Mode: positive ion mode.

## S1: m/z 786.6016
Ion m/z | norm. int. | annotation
103.918 | 5248 | 
146.876 | 4592 | 
184.073 | 9999 | C5H15NO4P+
259.793 | 5317 | 
357.987 | 4746 | 
786.594 | 7953 | precursor
-> Fragments are those of a phosphatidylcholine. Mass fits PC 36:2, C44H84NO8P, as [M+H]+. tR 2.8 min. CE 21.

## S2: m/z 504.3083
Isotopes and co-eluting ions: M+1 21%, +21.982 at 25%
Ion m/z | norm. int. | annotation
81.070 | 292 | 
93.070 | 292 | 
95.085 | 220 | 
102.128 | 687 | C6H16N+
109.101 | 225 | 
135.117 | 208 | 
205.195 | 433 | C15H25+
271.242 | 320 | 
332.294 | 226 | 
363.289 | 9999 | C23H39O3+
364.294 | 326 | 
504.307 | 4792 | precursor
-> lysophosphatidylethanolamine; LPE 20:3; C25H46NO7P; [M+H]+. Double-bond position and branching are not determined. tR 4.5 min. CE 21.

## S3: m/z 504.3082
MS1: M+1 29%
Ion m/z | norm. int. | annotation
81.070 | 222 | 
93.070 | 246 | 
95.085 | 275 | 
109.101 | 213 | 
121.101 | 231 | 
129.055 | 244 | 
205.195 | 450 | C15H25+
271.242 | 776 | C20H31+
363.289 | 9999 | C23H39O3+
364.292 | 319 | 
504.307 | 5947 | precursor
-> Fragments are those of a lysophosphatidylethanolamine. Mass fits LPE 20:3, C25H46NO7P, as [M+H]+. The chain is known only by its carbons and double bonds. tR 7.6 min. CE 21.

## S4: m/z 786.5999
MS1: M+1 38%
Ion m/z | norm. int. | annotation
86.026 | 421 | 
102.128 | 582 | C6H16N+
150.854 | 456 | 
184.073 | 9999 | C5H15NO4P+
342.052 | 617 | 
356.728 | 490 | 
786.599 | 6708 | precursor
-> Lipid: PC 36:2 (C44H84NO8P, [M+H]+). tR 10.3 min. CE 21.

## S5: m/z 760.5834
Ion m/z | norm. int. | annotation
149.045 | 4306 | C5H9O5+
184.073 | 9999 | C5H15NO4P+
203.085 | 2210 | C16H11+
221.085 | 2410 | 
223.080 | 2384 | 
225.043 | 2171 | 
239.097 | 2419 | 
281.052 | 1901 | 
283.047 | 2222 | 
299.061 | 8956 | 
300.062 | 2233 | 
343.017 | 1994 | 
346.973 | 1896 | 
355.072 | 2292 | 
360.032 | 2045 | 
361.027 | 2801 | 
417.039 | 3310 | 
429.088 | 3212 | 
430.092 | 2999 | 
431.087 | 2791 | 
505.107 | 3017 | 
760.584 | 7436 | precursor
-> Lipid: PC 34:1 (C42H82NO8P, [M+H]+). tR 2.7 min. CE 21.

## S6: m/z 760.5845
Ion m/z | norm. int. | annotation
93.906 | 322 | 
130.136 | 272 | 
149.045 | 406 | C5H9O5+
167.055 | 301 | 
184.073 | 9999 | C5H15NO4P+
244.178 | 296 | 
260.762 | 264 | 
274.927 | 248 | 
281.051 | 291 | 
282.051 | 363 | 
283.049 | 370 | 
299.061 | 1119 | 
300.062 | 478 | 
301.060 | 472 | 
355.070 | 436 | 
357.067 | 430 | 
360.029 | 522 | 
415.035 | 362 | 
417.035 | 528 | 
431.086 | 583 | 
504.107 | 340 | 
685.684 | 291 | 
760.589 | 5966 | precursor
-> C42H83NO8P+; most likely C42H82NO8P as [M+H]+. No structure assigned. Likely class: Glycerophospholipids. Estimated probability 0.93. tR 6.1 min. CE 21.

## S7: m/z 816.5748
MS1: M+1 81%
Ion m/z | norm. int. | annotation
139.892 | 1587 | 
178.030 | 1705 | 
184.074 | 4445 | 
203.085 | 9999 | C16H11+
339.289 | 3879 | C21H39O3+
363.291 | 2489 | C26H37N+•
582.924 | 1722 | 
631.565 | 3442 | C41H75O4+
781.530 | 2129 | 
-> Fragments are those of a phosphatidylserine. Mass fits PS 38:2, C44H82NO10P, as [M+H]+. Sum composition; the individual chains are not resolved. tR 6.4 min. CE 21.

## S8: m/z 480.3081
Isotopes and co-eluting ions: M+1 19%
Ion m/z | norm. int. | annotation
88.112 | 294 | 
339.289 | 9999 | C21H39O3+
480.308 | 3354 | precursor
-> [M+H]+ of LPE 18:1, C23H46NO7P (rule-based lipid annotation). Double-bond position and branching are not determined. tR 7.7 min. CE 21.

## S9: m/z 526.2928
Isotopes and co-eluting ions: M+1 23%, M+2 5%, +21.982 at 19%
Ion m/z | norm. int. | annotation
94.986 | 317 | 
105.854 | 290 | 
136.007 | 313 | 
177.087 | 315 | 
177.098 | 245 | 
224.165 | 286 | 
277.262 | 318 | 
344.026 | 275 | 
354.279 | 368 | 
385.274 | 9999 | C25H37O3+
386.423 | 277 | 
474.845 | 314 | 
526.292 | 6039 | precursor
-> Lipid: LPE 22:6 (C27H44NO7P, [M+H]+). tR 4.2 min. CE 21.

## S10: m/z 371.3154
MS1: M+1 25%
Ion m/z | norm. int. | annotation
66.941 | 1341 | 
71.086 | 1840 | C5H11+
88.081 | 1107 | 
95.980 | 1520 | 
101.060 | 2344 | C5H9O2+
111.044 | 6168 | C6H7O2+
129.055 | 9999 | C6H9O3+
135.101 | 1387 | 
147.065 | 4415 | C6H11O4+
147.137 | 1303 | 
162.137 | 2165 | 
259.192 | 2755 | 
355.070 | 3321 | 
371.316 | 3173 | precursor
-> Level 3: C22H42O4 | [M+H]+ | Di(2-ethylhexyl) adipate or isomer | CCCCC(CC)COC(=O)CCCCC(=O)OCC(CC)CCCC. Class: Lipids and lipid-like molecules > Fatty Acyls. tR 13.3 min. CE 21.

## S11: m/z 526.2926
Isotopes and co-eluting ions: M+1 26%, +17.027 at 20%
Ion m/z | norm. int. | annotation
67.054 | 270 | 
81.070 | 244 | 
93.070 | 205 | 
95.085 | 219 | 
145.101 | 202 | 
327.201 | 358 | 
385.274 | 9999 | C25H37O3+
386.277 | 403 | 
508.509 | 739 | 
526.292 | 5615 | precursor
-> Fragments are those of a lysophosphatidylethanolamine. Mass fits LPE 22:6, C27H44NO7P, as [M+H]+. tR 7.3 min. CE 21.

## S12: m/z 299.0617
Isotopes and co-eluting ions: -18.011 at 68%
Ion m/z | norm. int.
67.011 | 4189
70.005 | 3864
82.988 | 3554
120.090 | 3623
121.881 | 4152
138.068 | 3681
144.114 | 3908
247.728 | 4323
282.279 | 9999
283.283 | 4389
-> Not annotated. tR 3.8 min. CE 21.

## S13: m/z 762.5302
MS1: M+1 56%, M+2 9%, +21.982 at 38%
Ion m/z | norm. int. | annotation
95.085 | 272 | 
184.073 | 585 | 
265.253 | 212 | 
577.519 | 9999 | C37H69O4+
578.523 | 406 | 
621.486 | 1417 | C34H70O7P+
762.523 | 3842 | precursor
-> [M+H]+ of PS 34:1, C40H76NO10P (rule-based lipid annotation). Sum composition; the individual chains are not resolved. tR 6.7 min. CE 21.

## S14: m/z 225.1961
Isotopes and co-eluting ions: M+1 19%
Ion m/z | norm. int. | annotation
58.929 | 54 | 
88.112 | 112 | C5H14N+
100.112 | 586 | C6H14N+ from *NC1CCCCC1
102.128 | 343 | C6H16N+
174.899 | 53 | 
202.211 | 57 | 
225.196 | 9999 | precursor
-> [M+H]+ of C13H24N2O: Dicyclohexylurea, O=C(NC1CCCCC1)NC1CCCCC1. Likely class: Organic carbonic acids and derivatives. Estimated probability 0.91. tR 9.7 min. CE 21.
Candidates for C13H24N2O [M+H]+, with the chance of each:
  Dicyclohexylurea, O=C(NC1CCCCC1)NC1CCCCC1, p=0.91
  not listed, p=0.09

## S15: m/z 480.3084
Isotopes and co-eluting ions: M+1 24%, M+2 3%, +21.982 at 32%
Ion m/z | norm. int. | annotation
339.289 | 9999 | C21H39O3+
480.308 | 3940 | precursor
-> lysophosphatidylethanolamine; LPE 18:1; C23H46NO7P; [M+H]+. tR 4.7 min. CE 21.

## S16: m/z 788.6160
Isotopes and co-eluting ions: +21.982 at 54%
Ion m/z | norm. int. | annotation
154.941 | 485 | 
158.964 | 734 | 
184.073 | 9999 | C5H15NO4P+
198.988 | 546 | 
202.065 | 956 | C15H8N+
245.724 | 576 | 
317.950 | 576 | 
385.689 | 541 | 
404.498 | 557 | 
603.531 | 875 | 
788.612 | 7553 | precursor
-> Fragments are those of a phosphatidylcholine. Mass fits PC 36:1, C44H86NO8P, as [M+H]+. Sum composition; the individual chains are not resolved. tR 10.6 min. CE 21.

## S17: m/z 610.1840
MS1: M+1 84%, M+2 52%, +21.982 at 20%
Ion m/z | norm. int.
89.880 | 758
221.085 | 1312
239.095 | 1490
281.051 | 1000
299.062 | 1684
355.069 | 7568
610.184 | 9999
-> Unknown. tR 2.8 min. CE 21.

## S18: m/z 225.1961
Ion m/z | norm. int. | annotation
100.112 | 681 | C6H14N+ from *NC1CCCCC1
102.128 | 286 | C6H16N+
143.118 | 95 | C7H15N2O+ from *NC(=O)NC1CCCCC1
225.196 | 9999 | precursor
-> [M+H]+ of C13H24N2O: Dicyclohexylurea, O=C(NC1CCCCC1)NC1CCCCC1. Likely class: Organic carbonic acids and derivatives. Estimated probability 0.92. tR 8.7 min. CE 21.
Candidates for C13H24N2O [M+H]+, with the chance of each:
  Dicyclohexylurea, O=C(NC1CCCCC1)NC1CCCCC1, p=0.92
  not listed, p=0.08

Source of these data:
Sample origin: Homo sapiens; human cytomegalovirus
MS platform: Thermo Orbitrap Exploris 240
Run details: time: 72 hours post infection; treatment: HCMV infection with vehicle (water); method: positive mode, reversed phase C18; material: cultured primary fibroblast cells; strain: primary human foreskin fibroblasts (HFF); chromatography: Reversed phase; Phenomenex Kinetex C18 (100 x 2.1mm,2.6um)
Title: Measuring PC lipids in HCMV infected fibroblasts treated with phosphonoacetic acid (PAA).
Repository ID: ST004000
